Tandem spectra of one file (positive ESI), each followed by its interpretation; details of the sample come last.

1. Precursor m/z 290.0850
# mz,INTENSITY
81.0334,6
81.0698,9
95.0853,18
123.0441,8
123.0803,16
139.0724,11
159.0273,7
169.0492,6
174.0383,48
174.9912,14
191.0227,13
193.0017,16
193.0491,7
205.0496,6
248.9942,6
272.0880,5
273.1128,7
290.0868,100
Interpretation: C10H13N5NaO4+; most likely C10H13N5O4 as [M+Na]+. No structure assigned. RT = 0.4 min.
Peak assignments: 81.0334 = C5H5O+ | 81.0698 = C6H9+ | 95.0853 = C7H11+ (loss of C3H2N5NaO4) | 123.0441 = C7H7O2+ (loss of C3H6N5NaO2) | 159.0273 = C5H4N4NaO+ (loss of C5H9NO3) | 174.0383 = C5H5N5NaO+ (loss of C5H8O3) | 290.0868 = C10H13N5NaO4+ precursor

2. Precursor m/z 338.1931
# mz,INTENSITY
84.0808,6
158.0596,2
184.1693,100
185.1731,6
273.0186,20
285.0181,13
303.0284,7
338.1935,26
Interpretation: C16H29NNaO5+; most likely C16H29NO5 as [M+Na]+. No structure assigned. Another ion of the same compound would help confirm this. RT = 1.4 min.
Peak assignments: 84.0808 = C5H10N+ | 184.1693 = C11H22NO+ (loss of C5H7NaO4) | 338.1935 = C16H29NNaO5+ precursor

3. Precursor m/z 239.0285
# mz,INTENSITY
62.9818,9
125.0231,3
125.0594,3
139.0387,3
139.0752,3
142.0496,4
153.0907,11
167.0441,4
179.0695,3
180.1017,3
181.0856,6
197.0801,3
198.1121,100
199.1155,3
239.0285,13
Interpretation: Unassigned. RT = 1.4 min

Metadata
Organism or sample type: Alternaria
Instrument: Q Exactive
Run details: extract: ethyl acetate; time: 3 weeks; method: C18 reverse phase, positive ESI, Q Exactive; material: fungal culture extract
Data set: Chemical and Genetic Fungal Diversity
